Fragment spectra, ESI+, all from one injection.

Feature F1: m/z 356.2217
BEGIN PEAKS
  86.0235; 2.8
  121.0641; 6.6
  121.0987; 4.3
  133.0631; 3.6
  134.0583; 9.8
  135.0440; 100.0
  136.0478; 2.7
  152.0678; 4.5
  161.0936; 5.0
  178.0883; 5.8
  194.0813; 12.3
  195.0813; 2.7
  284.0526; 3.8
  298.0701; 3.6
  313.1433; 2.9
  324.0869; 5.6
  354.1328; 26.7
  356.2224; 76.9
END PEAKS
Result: The ion is C22H30NO3+. (p = 0.93). Retention time: 416 s.
Fragment ions: 356.2224 C22H30NO3+ (precursor); 194.0813 C10H12NO3+ (loss of C12H18); 135.0440 C8H7O2+; 121.0641 C8H9O+

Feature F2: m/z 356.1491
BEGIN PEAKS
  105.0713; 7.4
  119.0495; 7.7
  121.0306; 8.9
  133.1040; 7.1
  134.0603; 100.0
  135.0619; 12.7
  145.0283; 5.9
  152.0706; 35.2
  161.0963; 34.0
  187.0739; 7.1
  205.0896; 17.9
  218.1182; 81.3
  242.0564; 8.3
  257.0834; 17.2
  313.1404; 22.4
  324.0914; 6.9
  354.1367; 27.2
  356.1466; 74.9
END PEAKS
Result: Ion C20H22NO5+, likely [M+H]+ of C20H21NO5; structure open. (p = 0.90). Retention time: 425 s.
Fragment ions: 356.1466 C20H22NO5+ (precursor); 218.1182 C13H16NO2+ (loss of C7H6O3); 187.0739 C12H11O2+ (loss of C8H11NO3); 161.0963 C11H13O+ (loss of C9H9NO4); 152.0706 C8H10NO2+; 145.0283 C9H5O2+; 134.0603 C8H8NO+; 119.0495 C8H7O+; 105.0713 C8H9+

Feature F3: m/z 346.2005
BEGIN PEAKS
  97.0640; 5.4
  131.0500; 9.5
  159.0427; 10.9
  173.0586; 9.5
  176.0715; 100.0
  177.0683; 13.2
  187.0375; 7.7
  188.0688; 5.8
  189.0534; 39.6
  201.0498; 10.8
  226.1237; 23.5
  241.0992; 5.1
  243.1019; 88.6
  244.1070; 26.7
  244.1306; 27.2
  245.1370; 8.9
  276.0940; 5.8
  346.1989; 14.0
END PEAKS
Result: The ion is C20H28NO4+. (p = 1.00). Retention time: 431 s.
Fragment ions: 346.1989 C20H28NO4+ (precursor); 243.1019 C15H15O3+ (loss of C5H13NO); 226.1237 C15H16NO+ (loss of C5H12O3); 189.0534 C11H9O3+ (loss of C9H19NO); 187.0375 C11H7O3+ (loss of C9H21NO); 176.0715 C10H10NO2+ (loss of C10H18O2); 173.0586 C11H9O2+ (loss of C9H19NO2); 159.0427 C10H7O2+ (loss of C10H21NO2); 131.0500 C9H7O+; 97.0640 C6H9O+

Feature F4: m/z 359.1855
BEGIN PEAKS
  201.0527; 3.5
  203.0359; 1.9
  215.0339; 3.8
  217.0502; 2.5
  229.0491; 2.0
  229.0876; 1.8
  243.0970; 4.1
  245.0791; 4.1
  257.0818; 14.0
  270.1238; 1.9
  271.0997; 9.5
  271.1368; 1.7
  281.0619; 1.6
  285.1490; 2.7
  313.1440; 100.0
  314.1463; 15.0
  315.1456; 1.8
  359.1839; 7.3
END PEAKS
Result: Ion C21H27O5+, likely [M+H]+ of C21H26O5; structure open. (p = 0.96). Retention time: 485 s.
Fragment ions: 359.1839 C21H27O5+ (precursor); 313.1440 C19H21O4+ (loss of C2H6O); 257.0818 C15H13O4+ (loss of C6H14O); 245.0791 C14H13O4+ (loss of C7H14O)

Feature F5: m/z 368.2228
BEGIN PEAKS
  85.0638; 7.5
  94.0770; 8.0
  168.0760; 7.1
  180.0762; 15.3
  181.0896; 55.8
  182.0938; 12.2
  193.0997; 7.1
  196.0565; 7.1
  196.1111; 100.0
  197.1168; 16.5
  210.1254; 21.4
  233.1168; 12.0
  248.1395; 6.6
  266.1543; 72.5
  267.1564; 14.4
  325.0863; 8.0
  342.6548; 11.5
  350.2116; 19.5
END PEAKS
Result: The ion is C23H30NO3+. (p = 0.99). Retention time: 511 s.
Fragment ions: 350.2116 C23H28NO2+ (loss of H2O); 266.1543 C18H20NO+ (loss of C5H10O2); 233.1168 C14H17O3+ (loss of C9H13N); 196.1111 C14H14N+ (loss of C9H16O3); 193.0997 C15H13+ (loss of C8H17NO3); 85.0638 C5H9O+

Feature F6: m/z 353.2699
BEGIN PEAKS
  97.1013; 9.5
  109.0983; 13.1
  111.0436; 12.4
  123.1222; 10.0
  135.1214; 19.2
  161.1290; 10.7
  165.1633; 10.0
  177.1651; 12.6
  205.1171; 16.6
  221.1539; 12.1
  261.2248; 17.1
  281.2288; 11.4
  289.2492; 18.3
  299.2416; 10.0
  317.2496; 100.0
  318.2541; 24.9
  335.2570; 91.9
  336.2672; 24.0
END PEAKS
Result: The ion is C21H37O4+. (p = 0.93). Retention time: 518 s.
Fragment ions: 335.2570 C21H35O3+ (loss of H2O); 317.2496 C21H33O2+ (loss of 2 H2O); 281.2288 C21H29+ (loss of H8O4); 221.1539 C14H21O2+ (loss of C7H16O2); 177.1651 C13H21+ (loss of C8H16O4); 165.1633 C12H21+ (loss of C9H16O4); 111.0436 C6H7O2+; 97.1013 C7H13+

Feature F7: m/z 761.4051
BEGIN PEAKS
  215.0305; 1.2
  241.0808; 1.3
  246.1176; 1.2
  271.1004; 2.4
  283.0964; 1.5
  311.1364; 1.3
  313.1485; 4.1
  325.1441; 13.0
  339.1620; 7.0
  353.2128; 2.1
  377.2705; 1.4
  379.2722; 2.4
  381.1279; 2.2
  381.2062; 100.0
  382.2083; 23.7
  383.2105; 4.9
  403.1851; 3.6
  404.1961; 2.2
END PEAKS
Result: Ion formula probably C48H57O8+. (p = 0.71). Retention time: 533 s.
Fragment ions: 381.2062 C24H29O4+; 339.1620 C21H23O4+; 325.1441 C20H21O4+

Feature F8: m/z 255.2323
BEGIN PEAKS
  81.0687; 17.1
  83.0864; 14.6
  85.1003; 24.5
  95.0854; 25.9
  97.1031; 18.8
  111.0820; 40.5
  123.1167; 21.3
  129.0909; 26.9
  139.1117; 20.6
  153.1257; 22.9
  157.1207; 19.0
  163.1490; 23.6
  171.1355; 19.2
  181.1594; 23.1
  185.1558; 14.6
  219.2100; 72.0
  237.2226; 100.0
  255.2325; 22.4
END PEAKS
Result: The ion is C16H31O2+. (p = 1.00). Retention time: 555 s.
Fragment ions: 255.2325 C16H31O2+ (precursor); 237.2226 C16H29O+ (loss of H2O); 219.2100 C16H27+ (loss of 2 H2O); 181.1594 C12H21O+ (loss of C4H10O); 139.1117 C9H15O+ (loss of C7H16O); 129.0909 C7H13O2+ (loss of C9H18); 123.1167 C9H15+ (loss of C7H16O2); 111.0820 C7H11O+ (loss of C9H20O); 95.0854 C7H11+ (loss of C9H20O2); 85.1003 C6H13+ (loss of C10H18O2); 83.0864 C6H11+ (loss of C10H20O2); 81.0687 C6H9+ (loss of C10H22O2)

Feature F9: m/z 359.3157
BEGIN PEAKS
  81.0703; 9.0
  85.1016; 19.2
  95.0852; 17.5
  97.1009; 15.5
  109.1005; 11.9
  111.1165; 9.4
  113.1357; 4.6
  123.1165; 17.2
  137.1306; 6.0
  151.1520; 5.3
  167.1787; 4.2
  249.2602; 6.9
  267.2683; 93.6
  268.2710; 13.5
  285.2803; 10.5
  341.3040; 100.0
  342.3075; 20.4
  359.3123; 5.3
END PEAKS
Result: [M+H]+ of C21H42O4. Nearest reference: MG 18:0; the fit is partial. Compound class: monoacylglycerol. Retention time: 624 s.
Fragment ions: 359.3123 C21H43O4+ (precursor); 341.3040 C21H41O3+ (loss of H2O); 285.2803 C18H37O2+ (loss of C3H6O2); 267.2683 C18H35O+ (loss of C3H8O3); 249.2602 C18H33+ (loss of C3H10O4); 123.1165 C9H15+; 111.1165 C8H15+; 109.1005 C8H13+; 97.1009 C7H13+; 95.0852 C7H11+; 85.1016 C6H13+; 81.0703 C6H9+

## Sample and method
Species: Citrus sinensis
Instrument: maXis 4G
Preparation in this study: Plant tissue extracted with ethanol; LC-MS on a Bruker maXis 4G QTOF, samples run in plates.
Strain: Hamlin
Genotype: rootstock: Swingle
Material: Roots
Health: Survivor
Hlb disease rating: 1
Title: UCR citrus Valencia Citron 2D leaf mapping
